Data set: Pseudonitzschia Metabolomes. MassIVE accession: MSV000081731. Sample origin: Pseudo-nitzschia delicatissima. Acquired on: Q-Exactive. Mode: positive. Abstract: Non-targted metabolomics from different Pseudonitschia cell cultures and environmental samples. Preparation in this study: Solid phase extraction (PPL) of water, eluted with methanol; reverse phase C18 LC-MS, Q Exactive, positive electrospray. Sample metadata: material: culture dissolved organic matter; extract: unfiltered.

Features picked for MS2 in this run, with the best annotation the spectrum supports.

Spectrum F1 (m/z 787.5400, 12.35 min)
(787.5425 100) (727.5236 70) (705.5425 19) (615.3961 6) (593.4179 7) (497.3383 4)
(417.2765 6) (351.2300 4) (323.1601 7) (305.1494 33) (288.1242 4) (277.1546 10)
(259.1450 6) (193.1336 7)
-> Not annotated.

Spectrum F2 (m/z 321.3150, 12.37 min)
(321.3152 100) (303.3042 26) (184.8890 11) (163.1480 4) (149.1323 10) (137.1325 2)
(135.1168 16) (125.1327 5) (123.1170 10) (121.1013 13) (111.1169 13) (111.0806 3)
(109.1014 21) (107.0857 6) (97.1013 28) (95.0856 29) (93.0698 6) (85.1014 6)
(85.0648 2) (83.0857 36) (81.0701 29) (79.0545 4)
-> The ion is C22H41O+. Confidence 1.00.
Annotated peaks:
- 79.0545 = C6H7+
- 81.0701 = C6H9+
- 83.0857 = C6H11+
- 85.0648 = C5H9O+
- 85.1014 = C6H13+
- 93.0698 = C7H9+
- 95.0856 = C7H11+
- 97.1013 = C7H13+
- 107.0857 = C8H11+
- 109.1014 = C8H13+
- 111.0806 = C7H11O+
- 111.1169 = C8H15+
- 121.1013 = C9H13+
- 123.1170 = C9H15+
- 125.1327 = C9H17+
- 135.1168 = C10H15+
- 137.1325 = C10H17+
- 149.1323 = C11H17+
- 163.1480 = C12H19+
- 303.3042 = C22H39+
- 321.3152 = C22H41O+ (precursor)

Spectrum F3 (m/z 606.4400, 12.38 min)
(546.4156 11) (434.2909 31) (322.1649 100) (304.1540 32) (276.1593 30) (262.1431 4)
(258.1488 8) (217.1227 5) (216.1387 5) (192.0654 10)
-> Not annotated.

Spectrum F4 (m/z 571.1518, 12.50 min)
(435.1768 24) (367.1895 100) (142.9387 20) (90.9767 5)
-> Unknown.

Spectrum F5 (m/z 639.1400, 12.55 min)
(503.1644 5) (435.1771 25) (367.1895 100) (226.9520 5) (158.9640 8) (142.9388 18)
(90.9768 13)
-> Not annotated.

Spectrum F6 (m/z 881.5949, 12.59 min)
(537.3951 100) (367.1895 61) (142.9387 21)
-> Unassigned.

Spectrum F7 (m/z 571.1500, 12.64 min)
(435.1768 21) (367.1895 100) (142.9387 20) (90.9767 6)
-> No annotation.

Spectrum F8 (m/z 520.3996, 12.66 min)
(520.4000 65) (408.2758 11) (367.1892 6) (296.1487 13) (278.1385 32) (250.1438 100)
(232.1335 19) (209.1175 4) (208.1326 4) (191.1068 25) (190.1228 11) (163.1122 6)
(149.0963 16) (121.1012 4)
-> Precursor ion composition C31H54NO5+; no structure assigned.
Annotated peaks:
- 121.1012 = C9H13+
- 149.0963 = C10H13O+
- 163.1122 = C11H15O+
- 190.1228 = C12H16NO+
- 191.1068 = C12H15O2+
- 208.1326 = C12H18NO2+
- 209.1175 = C12H17O3+
- 232.1335 = C14H18NO2+
- 250.1438 = C14H20NO3+
- 278.1385 = C15H20NO4+
- 296.1487 = C15H22NO5+
- 408.2758 = C23H38NO5+
- 520.4000 = C31H54NO5+ (precursor)
